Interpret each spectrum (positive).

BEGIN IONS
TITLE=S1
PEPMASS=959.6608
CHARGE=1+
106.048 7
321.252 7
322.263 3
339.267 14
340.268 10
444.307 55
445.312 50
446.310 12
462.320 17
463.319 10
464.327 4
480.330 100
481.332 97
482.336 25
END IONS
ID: The ion is C54H91N2O12+. Likely class: Steroids and steroid derivatives. Retention 16.4 min.
Assigned peaks: 480.330 C27H46NO6+ | 462.320 C27H44NO5+ | 444.307 C27H42NO4+ | 339.267 C24H35O+ | 321.252 C19H33N2O2+ | 106.048 C3H8NO3+

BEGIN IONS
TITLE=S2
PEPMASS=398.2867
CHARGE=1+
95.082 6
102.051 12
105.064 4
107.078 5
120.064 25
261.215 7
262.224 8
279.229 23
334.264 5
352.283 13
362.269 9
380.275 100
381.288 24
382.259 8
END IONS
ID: Ion C22H40NO5+, likely [M+H]+ of C22H39NO5; structure open. Retention 16.7 min.
Assigned peaks: 382.259 C21H36NO5+ loss of CH4 | 380.275 C22H38NO4+ loss of H2O | 362.269 C22H36NO3+ loss of 2 H2O | 352.283 C21H38NO3+ loss of CH2O2 | 279.229 C18H31O2+ | 120.064 C4H10NO3+

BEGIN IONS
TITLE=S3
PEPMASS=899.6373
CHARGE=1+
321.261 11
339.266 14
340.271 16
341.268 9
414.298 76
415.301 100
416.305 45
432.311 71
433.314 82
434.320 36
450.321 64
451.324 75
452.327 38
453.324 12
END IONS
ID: The ion is C52H87N2O10+. Likely class: Steroids and steroid derivatives. Retention 16.8 min.
Assigned peaks: 452.327 C33H42N+ | 450.321 C26H44NO5+ | 433.314 C23H45O7+ | 432.311 C26H42NO4+ | 414.298 C26H40NO3+ | 341.268 C20H37O4+ | 321.261 C17H37O5+

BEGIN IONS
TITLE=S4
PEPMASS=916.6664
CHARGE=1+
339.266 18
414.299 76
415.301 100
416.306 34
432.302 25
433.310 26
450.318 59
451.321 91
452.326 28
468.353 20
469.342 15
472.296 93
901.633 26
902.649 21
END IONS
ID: The ion is C52H90N3O10+. Another ion of the same compound would help confirm this. Retention 16.9 min.
Assigned peaks: 902.649 C51H88N3O10+ loss of CH2

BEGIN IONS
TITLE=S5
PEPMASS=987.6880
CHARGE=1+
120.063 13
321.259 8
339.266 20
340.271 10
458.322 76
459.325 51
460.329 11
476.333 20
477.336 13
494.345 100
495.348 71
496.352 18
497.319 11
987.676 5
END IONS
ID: The ion is C56H95N2O12+. Retention 17.0 min.
Assigned peaks: 987.676 C56H95N2O12+ precursor | 494.345 C28H48NO6+ | 458.322 C28H44NO4+

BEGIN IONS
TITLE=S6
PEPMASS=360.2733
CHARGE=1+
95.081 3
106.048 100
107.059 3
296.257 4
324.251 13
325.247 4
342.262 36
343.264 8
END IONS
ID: Ion C19H38NO5+, likely [M+H]+ of C19H37NO5; structure open. Likely class: Carboxylic acids and derivatives. Retention 17.1 min.
Assigned peaks: 342.262 C19H36NO4+ loss of H2O | 324.251 C19H34NO3+ loss of 2 H2O | 106.048 C3H8NO3+

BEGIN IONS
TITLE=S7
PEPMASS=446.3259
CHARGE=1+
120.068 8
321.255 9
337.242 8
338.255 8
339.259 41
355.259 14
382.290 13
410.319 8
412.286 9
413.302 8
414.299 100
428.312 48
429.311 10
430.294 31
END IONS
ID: The ion is C27H44NO4+. Retention 17.5 min.
Assigned peaks: 430.294 C26H40NO4+ loss of CH4 | 428.312 C27H42NO3+ loss of H2O | 414.299 C26H40NO3+ loss of CH4O | 412.286 C26H38NO3+ loss of CH6O | 382.290 C22H40NO4+ loss of C5H4 | 355.259 C24H35O2+ loss of C3H9NO2 | 321.255 C24H33+

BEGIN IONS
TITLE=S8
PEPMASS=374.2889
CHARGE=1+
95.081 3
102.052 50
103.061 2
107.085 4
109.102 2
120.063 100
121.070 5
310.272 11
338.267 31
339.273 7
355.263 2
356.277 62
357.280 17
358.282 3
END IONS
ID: The ion is C20H40NO5+. Likely class: Carboxylic acids and derivatives. Retention 17.5 min.
Assigned peaks: 356.277 C20H38NO4+ loss of H2O | 338.267 C20H36NO3+ loss of 2 H2O | 310.272 C19H36NO2+ loss of CH2O2 + H2O | 120.063 C4H10NO3+ | 107.085 C8H11+

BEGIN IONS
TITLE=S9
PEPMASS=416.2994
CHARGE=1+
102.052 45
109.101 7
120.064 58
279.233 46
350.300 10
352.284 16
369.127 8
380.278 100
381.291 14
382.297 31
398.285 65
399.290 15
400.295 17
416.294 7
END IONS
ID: Ion C22H42NO6+, likely [M+H]+ of C22H41NO6; structure open. Retention 18.1 min.
Assigned peaks: 416.294 C22H42NO6+ precursor | 398.285 C22H40NO5+ loss of H2O | 380.278 C22H38NO4+ loss of 2 H2O | 352.284 C21H38NO3+ loss of CH2O2 + H2O | 279.233 C18H31O2+ | 120.064 C4H10NO3+ | 109.101 C8H13+

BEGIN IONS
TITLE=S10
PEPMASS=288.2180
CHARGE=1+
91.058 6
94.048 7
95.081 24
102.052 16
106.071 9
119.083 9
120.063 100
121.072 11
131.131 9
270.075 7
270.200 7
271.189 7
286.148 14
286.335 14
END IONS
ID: The ion is C15H30NO4+. Likely class: Carboxylic acids and derivatives. Retention 18.2 min.
Assigned peaks: 271.189 C15H27O4+ loss of NH3 | 120.063 C4H10NO3+ | 119.083 C9H11+ | 94.048 C2H8NO3+

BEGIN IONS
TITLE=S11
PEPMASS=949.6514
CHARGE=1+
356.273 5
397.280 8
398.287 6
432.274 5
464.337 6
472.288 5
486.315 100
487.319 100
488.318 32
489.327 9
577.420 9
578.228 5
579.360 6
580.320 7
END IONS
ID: The ion is C54H90N2NaO10+. Retention 18.2 min.
Assigned peaks: 356.273 C18H39NNaO4+

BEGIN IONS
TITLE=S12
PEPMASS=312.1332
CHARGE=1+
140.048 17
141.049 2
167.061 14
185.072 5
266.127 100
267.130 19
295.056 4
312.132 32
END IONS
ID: Ion C17H18N3O3+, likely [M+H]+ of C17H17N3O3; structure open. Retention 18.4 min.
Assigned peaks: 312.132 C17H18N3O3+ precursor | 266.127 C16H16N3O+ loss of CH2O2 | 185.072 C11H9N2O+ | 167.061 C11H7N2+ | 140.048 C10H6N+
Chance of each structure for C17H17N3O3 [M+H]+: CC(C)C(NC(=O)c1cc2c(cn1)[nH]c1ccccc12)C(=O)O, p=46% | something else, p=54%

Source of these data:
Source: Bacteria (unidentified marine isolate)
MS platform: micrOTOF-Q II
Study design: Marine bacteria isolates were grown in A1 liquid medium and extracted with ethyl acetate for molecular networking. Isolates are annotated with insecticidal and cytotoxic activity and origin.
Insecticidal activity class: C
Medium: A1 liquid medium
Method: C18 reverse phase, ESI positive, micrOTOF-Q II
Extract: ethyl acetate
Material: bacterial culture extract
Title: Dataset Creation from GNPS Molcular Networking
Tags: Marine, Bacteria
